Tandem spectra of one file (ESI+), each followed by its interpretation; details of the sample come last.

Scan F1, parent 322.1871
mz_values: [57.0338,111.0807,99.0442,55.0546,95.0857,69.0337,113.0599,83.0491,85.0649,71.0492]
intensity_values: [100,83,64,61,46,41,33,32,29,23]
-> Fragment formulas: 111.0807 C7H11O+, 99.0442 C5H7O2+, 95.0857 C7H11+, 69.0337 C4H5O+, 57.0338 C3H5O+, 55.0546 C4H7+. Ion C14H28NO7+, likely [M+NH4]+ of C14H24O7; structure open. (p = 0.97). Observed at 5.7 min.
Chance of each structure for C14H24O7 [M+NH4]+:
  OCC(COCC1CO1)(COCC1CO1)COCC1CO1 7%
  1,2,4-tris(oxiran-2-ylmethoxy)pentan-3-ol, CC(OCC1CO1)C(O)C(COCC1CO1)OCC1CO1 3%
  something else 90%

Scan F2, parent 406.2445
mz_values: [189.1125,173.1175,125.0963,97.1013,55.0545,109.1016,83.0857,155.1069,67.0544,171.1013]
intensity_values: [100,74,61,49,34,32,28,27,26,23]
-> Main product ions: 189.1125 C9H17O4+, 173.1175 C9H17O3+, 125.0963 C8H13O+, 109.1016 C8H13+, 97.1013 C7H13+, 55.0545 C4H7+. Ion C19H36NO8+, likely [M+NH4]+ of C19H32O8; structure open. Class: Fatty Acyls. (p = 0.98). Observed at 5.8 min.
Chance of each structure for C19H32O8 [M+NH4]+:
  9-(8-carboxyoctanoyloxymethoxy)-9-oxononanoic acid, O=C(O)CCCCCCCC(=O)OCOC(=O)CCCCCCCC(=O)O 20%
  O=C(O)CCCCCCCC(=O)OC(CCCCCCCC(=O)O)C(=O)O (in silico) 3%
  something else 77%

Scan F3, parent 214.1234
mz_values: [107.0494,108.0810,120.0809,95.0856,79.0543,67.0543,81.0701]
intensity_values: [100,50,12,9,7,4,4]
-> Ion C14H16NO+, likely [M+H]+ of C14H15NO; structure open. (p = 0.99). Observed at 5.9 min.
Chance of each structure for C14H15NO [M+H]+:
  2-[(4-methylanilino)methyl]phenol, Cc1ccc(NCc2ccccc2O)cc1 25%
  2-[(2-amino-3-methylphenyl)methyl]phenol, Cc1cccc(Cc2ccccc2O)c1N 3%
  something else 72%

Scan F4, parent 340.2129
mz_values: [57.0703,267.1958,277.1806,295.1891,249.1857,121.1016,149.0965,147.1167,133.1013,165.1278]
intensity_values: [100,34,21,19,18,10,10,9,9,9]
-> Fragments: 277.1806 C17H25O3+, 267.1958 C16H27O3+, 249.1857 C16H25O2+, 149.0965 C10H13O+, 121.1016 C9H13+, 57.0703 C4H9+. Composition C18H30NO5+; not identified further. (p = 0.99). Observed at 6.1 min.

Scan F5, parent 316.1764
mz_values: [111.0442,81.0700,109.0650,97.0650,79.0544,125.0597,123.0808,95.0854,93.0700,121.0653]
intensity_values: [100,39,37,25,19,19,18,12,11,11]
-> Assigned ions: 111.0442 C6H7O2+, 109.0650 C7H9O+, 97.0650 C6H9O+, 81.0700 C6H9+. Ion C15H26NO6+, likely [M+NH4]+ of C15H22O6; structure open. (p = 0.92). Observed at 6.1 min.

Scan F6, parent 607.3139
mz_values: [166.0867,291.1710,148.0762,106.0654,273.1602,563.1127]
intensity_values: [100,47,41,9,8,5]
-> Fragment formulas: 291.1710 C16H23N2O3+, 273.1602 C16H21N2O2+, 166.0867 C9H12NO2+, 148.0762 C9H10NO+, 106.0654 C7H8N+. Ion C33H43N4O7+, likely [M+H]+ of C33H42N4O7; structure open. Class: Tetrapyrroles and derivatives. (p = 0.94). Observed at 5.7 min.

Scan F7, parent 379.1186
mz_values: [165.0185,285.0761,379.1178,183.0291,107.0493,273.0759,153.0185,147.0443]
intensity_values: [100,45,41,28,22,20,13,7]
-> Fragments: 285.0761 C16H13O5+, 273.0759 C15H13O5+, 183.0291 C8H7O5+, 165.0185 C8H5O4+, 153.0185 C7H5O4+, 107.0493 C7H7O+. Ion C22H19O6+, likely [M+H]+ of C22H18O6; structure open. Class: Diarylheptanoids. (p = 0.99). Observed at 5.9 min.
Chance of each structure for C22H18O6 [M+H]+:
  Phelligrin A, O=C1CC(c2ccc(O)cc2)Oc2cc(O)c(Cc3ccccc3O)c(O)c21 13%
  O=C1CC(c2ccc(O)cc2)Oc2c(Cc3ccccc3O)c(O)cc(O)c21 (in silico) 4%
  something else 83%

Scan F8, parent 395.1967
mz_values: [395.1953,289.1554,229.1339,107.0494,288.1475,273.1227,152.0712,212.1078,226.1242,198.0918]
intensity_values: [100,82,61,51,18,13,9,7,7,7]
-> Peaks explained: 289.1554 C16H21N2O3+, 273.1227 C15H17N2O3+, 229.1339 C14H17N2O+, 107.0494 C7H7O+. Ion C23H27N2O4+, likely [M+H]+ of C23H26N2O4; structure open. (p = 0.90). Observed at 6.2 min.

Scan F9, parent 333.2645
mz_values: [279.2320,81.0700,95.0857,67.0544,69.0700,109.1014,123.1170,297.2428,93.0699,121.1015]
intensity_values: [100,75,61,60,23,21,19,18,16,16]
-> Fragments: 279.2320 C18H31O2+, 109.1014 C8H13+, 95.0857 C7H11+, 81.0700 C6H9+, 69.0700 C5H9+, 67.0544 C5H7+. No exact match. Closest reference: 13,14-dihydro Prostaglandin F1-alpha, CCCCCC(O)CCC1C(O)CC(O)C1CCCCCCC(=O)O ([M+H]+ 359.2792), shifted by -26.0157 (-C2H2). That gives C18H36O5 ([M+H]+). Reads as C2H2 fewer. The scaffold is a hypothesis. Observed at 5.9 min.

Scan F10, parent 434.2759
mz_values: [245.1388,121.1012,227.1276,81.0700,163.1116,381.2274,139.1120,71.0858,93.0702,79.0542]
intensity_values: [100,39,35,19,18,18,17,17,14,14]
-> Fragment formulas: 245.1388 C12H21O5+, 227.1276 C12H19O4+, 121.1012 C9H13+, 81.0700 C6H9+. Ion C21H40NO8+, likely [M+NH4]+ of C21H36O8; structure open. (p = 0.93). Observed at 5.9 min.

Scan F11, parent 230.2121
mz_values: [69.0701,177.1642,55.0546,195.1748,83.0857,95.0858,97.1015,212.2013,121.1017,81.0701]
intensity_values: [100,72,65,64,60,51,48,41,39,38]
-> Assigned ions: 195.1748 C13H23O+, 177.1642 C13H21+, 95.0858 C7H11+, 83.0857 C6H11+, 69.0701 C5H9+, 55.0546 C4H7+. Composition C13H28NO2+; not identified further. Class: Fatty Acyls. (p = 0.99). Observed at 5.7 min.

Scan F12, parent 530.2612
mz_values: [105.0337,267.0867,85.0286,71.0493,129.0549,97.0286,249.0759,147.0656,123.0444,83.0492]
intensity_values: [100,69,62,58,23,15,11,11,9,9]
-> Fragment formulas: 267.0867 C13H15O6+, 105.0337 C7H5O+, 85.0286 C4H5O2+. Ion C25H40NO11+, likely [M+NH4]+ of C25H36O11; structure open. (p = 0.99). Observed at 5.3 min.

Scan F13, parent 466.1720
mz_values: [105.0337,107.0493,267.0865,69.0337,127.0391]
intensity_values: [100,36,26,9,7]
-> Main product ions: 107.0493 C7H7O+, 105.0337 C7H5O+. Ion C22H28NO10+, likely [M+NH4]+ of C22H24O10; structure open. (p = 0.93). Observed at 5.6 min.

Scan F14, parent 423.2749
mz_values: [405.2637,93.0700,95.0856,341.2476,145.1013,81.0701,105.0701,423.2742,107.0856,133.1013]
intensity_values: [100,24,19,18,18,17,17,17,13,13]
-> Main product ions: 405.2637 C24H37O5+, 95.0856 C7H11+, 93.0700 C7H9+. Ion C24H39O6+, likely [M+H]+ of C24H38O6; structure open. (p = 0.93). Observed at 6.0 min.

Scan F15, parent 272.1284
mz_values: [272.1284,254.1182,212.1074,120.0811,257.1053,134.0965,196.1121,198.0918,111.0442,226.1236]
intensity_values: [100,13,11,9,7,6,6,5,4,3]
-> Assigned ions: 254.1182 C16H16NO2+, 212.1074 C14H14NO+, 134.0965 C9H12N+, 120.0811 C8H10N+. Composition C16H18NO3+; not identified further. (p = 0.99). Observed at 5.7 min.

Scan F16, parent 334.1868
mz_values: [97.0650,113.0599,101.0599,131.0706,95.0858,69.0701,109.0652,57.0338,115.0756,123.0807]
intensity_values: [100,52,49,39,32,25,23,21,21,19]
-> Assigned ions: 113.0599 C6H9O2+, 97.0650 C6H9O+. Ion C15H28NO7+, likely [M+NH4]+ of C15H24O7; structure open. (p = 0.91). Observed at 5.5 min.
Chance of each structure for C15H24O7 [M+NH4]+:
  CC1(C)OCC(C2OC(C)(C)OC2C2OC(C)(C)OC2=O)O1 11%
  something else 89%

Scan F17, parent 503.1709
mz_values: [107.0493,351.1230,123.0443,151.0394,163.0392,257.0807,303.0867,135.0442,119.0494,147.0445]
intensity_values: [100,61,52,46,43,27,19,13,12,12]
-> Main product ions: 351.1230 C21H19O5+, 107.0493 C7H7O+. Ion C29H27O8+, likely [M+H]+ of C29H26O8; structure open. Class: Diarylheptanoids. (p = 0.95). Observed at 5.6 min.

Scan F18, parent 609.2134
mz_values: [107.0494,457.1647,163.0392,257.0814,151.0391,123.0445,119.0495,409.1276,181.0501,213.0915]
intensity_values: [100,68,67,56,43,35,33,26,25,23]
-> Fragments: 457.1647 C28H25O6+, 163.0392 C9H7O3+, 107.0494 C7H7O+. Ion C36H33O9+, likely [M+H]+ of C36H32O9; structure open. (p = 0.92). Observed at 5.7 min.

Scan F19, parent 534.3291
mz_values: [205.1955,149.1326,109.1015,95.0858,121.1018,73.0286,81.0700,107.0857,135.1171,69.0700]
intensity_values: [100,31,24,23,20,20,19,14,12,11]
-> Main product ions: 205.1955 C15H25+, 149.1326 C11H17+, 109.1015 C8H13+, 95.0858 C7H11+. Ion C26H48NO10+, likely [M+NH4]+ of C26H44O10; structure open. (p = 0.95). Observed at 6.1 min.
Chance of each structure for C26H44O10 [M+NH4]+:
  CC1CCC(C(C)(C)OC2OC(COC3OCC(O)C(O)C3O)C(O)C(O)C2O)CC2=C1CCC2C 10%
  something else 90%

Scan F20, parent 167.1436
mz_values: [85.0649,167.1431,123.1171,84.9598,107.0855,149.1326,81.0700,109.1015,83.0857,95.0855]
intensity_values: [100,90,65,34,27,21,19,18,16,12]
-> Main product ions: 149.1326 C11H17+, 123.1171 C9H15+, 107.0855 C8H11+, 85.0649 C5H9O+. Composition C11H19O+; not identified further. (p = 1.00). Observed at 5.8 min.

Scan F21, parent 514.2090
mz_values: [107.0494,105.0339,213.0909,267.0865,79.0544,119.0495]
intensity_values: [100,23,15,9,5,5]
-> Main product ions: 267.0865 C13H15O6+, 213.0909 C14H13O2+, 107.0494 C7H7O+, 105.0339 C7H5O+. Ion C27H32NO9+, likely [M+NH4]+ of C27H28O9; structure open. Class: Organooxygen compounds. (p = 0.99). Observed at 5.9 min.

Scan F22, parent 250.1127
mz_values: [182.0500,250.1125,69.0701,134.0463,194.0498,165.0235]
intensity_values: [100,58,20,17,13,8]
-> Main product ions: 194.0498 C7H8N5S+, 182.0500 C6H8N5S+, 134.0463 C5H4N5+, 69.0701 C5H9+. Ion C11H16N5S+, likely [M+H]+ of C11H15N5S; structure open. Class: Imidazopyrimidines. (p = 0.96). Observed at 5.6 min.
Chance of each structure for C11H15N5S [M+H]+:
  N-(3-methylbut-2-enyl)-2-methylsulfanyl-7H-purin-6-amine, CSc1nc(NCC=C(C)C)c2[nH]cnc2n1 34%
  something else 66%

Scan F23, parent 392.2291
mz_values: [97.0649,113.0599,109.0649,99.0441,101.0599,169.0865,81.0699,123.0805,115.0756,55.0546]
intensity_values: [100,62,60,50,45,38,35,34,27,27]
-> Assigned ions: 113.0599 C6H9O2+, 97.0649 C6H9O+. Ion C18H34NO8+, likely [M+NH4]+ of C18H30O8; structure open. (p = 0.95). Observed at 5.5 min.
Chance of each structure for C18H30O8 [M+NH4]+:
  CC(OCC1CO1)C(OCC1CO1)C(OCC1CO1)C(C)OCC1CO1 7%
  C(OCC(COCC1CO1)C(COCC1CO1)COCC1CO1)C1CO1 4%
  something else 89%

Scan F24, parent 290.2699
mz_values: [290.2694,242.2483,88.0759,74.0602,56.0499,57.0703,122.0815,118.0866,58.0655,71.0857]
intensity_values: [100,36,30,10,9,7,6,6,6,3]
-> Main product ions: 242.2483 C15H32NO+, 88.0759 C4H10NO+. Ion C16H36NO3+, likely [M+H]+ of C16H35NO3; structure open. Class: Organonitrogen compounds. (p = 0.89). Observed at 6.1 min.
Chance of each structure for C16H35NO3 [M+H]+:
  N,N-bis(2-hydroxyethyl)dodecan-1-amine oxide, CCCCCCCCCCCC[N+]([O-])(CCO)CCO 49%
  something else 51%

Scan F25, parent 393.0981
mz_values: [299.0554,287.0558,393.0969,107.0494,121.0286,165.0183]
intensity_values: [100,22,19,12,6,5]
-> Peaks explained: 299.0554 C16H11O6+, 287.0558 C15H11O6+. Ion C22H17O7+, likely [M+H]+ of C22H16O7; structure open. Class: Diarylheptanoids. (p = 0.98). Observed at 6.2 min.

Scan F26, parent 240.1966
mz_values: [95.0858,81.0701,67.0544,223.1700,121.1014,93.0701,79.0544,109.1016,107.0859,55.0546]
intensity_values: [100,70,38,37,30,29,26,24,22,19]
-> Main product ions: 223.1700 C14H23O2+, 121.1014 C9H13+, 95.0858 C7H11+, 93.0701 C7H9+, 81.0701 C6H9+, 67.0544 C5H7+. Composition C14H26NO2+; not identified further. (p = 0.99). Observed at 6.1 min.

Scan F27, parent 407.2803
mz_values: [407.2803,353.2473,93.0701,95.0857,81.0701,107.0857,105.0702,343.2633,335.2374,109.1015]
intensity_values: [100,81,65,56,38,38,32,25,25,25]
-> Ion C24H39O5+, likely [M+H]+ of C24H38O5; structure open. Class: Steroids and steroid derivatives. (p = 0.96). Observed at 6.1 min.
Chance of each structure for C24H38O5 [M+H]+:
  CC(CCC(=O)O)C1CCC2C3C(=O)C(O)C4CC(O)CCC4(C)C3CCC12C 14%
  3alpha,12beta-Dihydroxy-11-oxo-5beta-cholan-24-oic Acid, CC(CCC(=O)O)C1CCC2C3CCC4CC(O)CCC4(C)C3C(=O)C(O)C12C 6%
  7-Ketodeoxycholic acid, CC(CCC(=O)O)C1CCC2C3C(=O)CC4CC(O)CCC4(C)C3CC(O)C12C 4%
  CC(CCC(=O)O)C1CCC2C3CCC4CC(O)CCC4(C)C3CC(=O)OC12C 4%
  something else 72%

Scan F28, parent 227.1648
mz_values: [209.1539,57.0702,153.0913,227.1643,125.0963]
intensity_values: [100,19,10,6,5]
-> Fragment formulas: 209.1539 C13H21O2+, 153.0913 C9H13O2+, 57.0702 C4H9+. Composition C13H23O3+; not identified further. (p = 1.00). Observed at 5.6 min.

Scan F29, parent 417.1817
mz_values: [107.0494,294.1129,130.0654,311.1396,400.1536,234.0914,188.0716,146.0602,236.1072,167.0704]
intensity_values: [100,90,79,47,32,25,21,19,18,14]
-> Main product ions: 400.1536 C25H22NO4+, 311.1396 C18H19N2O3+, 294.1129 C18H16NO3+, 234.0914 C16H12NO+, 130.0654 C9H8N+, 107.0494 C7H7O+. Ion C25H25N2O4+, likely [M+H]+ of C25H24N2O4; structure open. (p = 0.97). Observed at 5.4 min.

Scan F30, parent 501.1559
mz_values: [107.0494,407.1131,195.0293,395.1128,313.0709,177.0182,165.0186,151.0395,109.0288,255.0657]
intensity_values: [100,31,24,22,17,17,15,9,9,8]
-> Fragment formulas: 407.1131 C23H19O7+, 395.1128 C22H19O7+, 195.0293 C9H7O5+, 107.0494 C7H7O+. Ion C29H25O8+, likely [M+H]+ of C29H24O8; structure open. (p = 0.92). Observed at 6.2 min.
Chance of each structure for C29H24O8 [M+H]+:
  gericudranin D, O=C1c2c(O)c(Cc3ccc(O)cc3)c(O)c(Cc3ccc(O)cc3)c2OC(c2ccc(O)cc2)C1O 13%
  something else 87%

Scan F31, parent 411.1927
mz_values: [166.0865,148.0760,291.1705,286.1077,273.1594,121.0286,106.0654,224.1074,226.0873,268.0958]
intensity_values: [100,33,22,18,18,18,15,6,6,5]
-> Peaks explained: 291.1705 C16H23N2O3+, 286.1077 C16H16NO4+, 273.1594 C16H21N2O2+, 166.0865 C9H12NO2+, 148.0760 C9H10NO+, 121.0286 C7H5O2+. Ion C23H27N2O5+, likely [M+H]+ of C23H26N2O5; structure open. Class: Benzene and substituted derivatives. (p = 0.85). Observed at 5.6 min.

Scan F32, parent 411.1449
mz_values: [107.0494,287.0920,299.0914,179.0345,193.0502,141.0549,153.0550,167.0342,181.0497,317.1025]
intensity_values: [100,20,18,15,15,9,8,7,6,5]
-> Peaks explained: 287.0920 C16H15O5+, 107.0494 C7H7O+. Ion C23H23O7+, likely [M+H]+ of C23H22O7; structure open. Class: Diarylheptanoids. (p = 0.99). Observed at 6.0 min.

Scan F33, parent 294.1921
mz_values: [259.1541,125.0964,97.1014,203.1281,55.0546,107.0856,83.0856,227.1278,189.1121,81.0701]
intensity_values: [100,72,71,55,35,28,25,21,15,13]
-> Main product ions: 259.1541 C13H23O5+, 125.0964 C8H13O+, 97.1014 C7H13+. Ion C13H28NO6+, likely [M+NH4]+ of C13H24O6; structure open. (p = 1.00). Observed at 5.3 min.
Chance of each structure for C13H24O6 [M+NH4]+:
  9-O-(2,3-dihydroxypropyl) 1-O-methyl nonanedioate, COC(=O)CCCCCCCC(=O)OCC(O)CO (in silico) 9%
  COC(=O)CCCCCCCC(=O)OC(CO)CO (in silico) 3%
  something else 88%

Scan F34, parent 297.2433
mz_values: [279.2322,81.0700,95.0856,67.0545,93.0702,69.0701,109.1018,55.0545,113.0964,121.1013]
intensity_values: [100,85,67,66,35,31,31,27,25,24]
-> Fragment formulas: 279.2322 C18H31O2+, 95.0856 C7H11+, 81.0700 C6H9+. Composition C18H33O3+; not identified further. (p = 1.00). Observed at 5.9 min.

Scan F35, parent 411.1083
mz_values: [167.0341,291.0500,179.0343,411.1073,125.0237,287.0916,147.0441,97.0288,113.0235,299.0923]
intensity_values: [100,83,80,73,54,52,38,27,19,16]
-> Main product ions: 291.0500 C14H11O7+, 179.0343 C9H7O4+, 167.0341 C8H7O4+. Ion C22H19O8+, likely [M+H]+ of C22H18O8; structure open. (p = 0.96). Observed at 5.7 min.

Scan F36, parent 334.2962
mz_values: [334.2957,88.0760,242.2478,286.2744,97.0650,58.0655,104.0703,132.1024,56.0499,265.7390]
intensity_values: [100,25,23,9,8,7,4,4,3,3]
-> Main product ions: 286.2744 C17H36NO2+, 242.2478 C15H32NO+, 88.0760 C4H10NO+. Composition C18H40NO4+; not identified further. Class: Organonitrogen compounds. (p = 0.97). Observed at 6.1 min.

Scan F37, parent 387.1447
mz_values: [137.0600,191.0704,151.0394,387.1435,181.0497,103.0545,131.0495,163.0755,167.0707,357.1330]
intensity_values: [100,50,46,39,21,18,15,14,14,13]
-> Assigned ions: 191.0704 C11H11O3+, 181.0497 C9H9O4+, 151.0394 C8H7O3+, 137.0600 C8H9O2+. Composition C21H23O7+; not identified further. (p = 1.00). Observed at 5.3 min.

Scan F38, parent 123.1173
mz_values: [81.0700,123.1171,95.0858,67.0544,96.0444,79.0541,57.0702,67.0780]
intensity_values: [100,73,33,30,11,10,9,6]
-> Peaks explained: 95.0858 C7H11+, 81.0700 C6H9+, 79.0541 C6H7+, 67.0544 C5H7+, 57.0702 C4H9+. Composition C9H15+; not identified further. (p = 1.00). Observed at 5.8 min.

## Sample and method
Source: Mus musculus
Instrument: Q Exactive
Project: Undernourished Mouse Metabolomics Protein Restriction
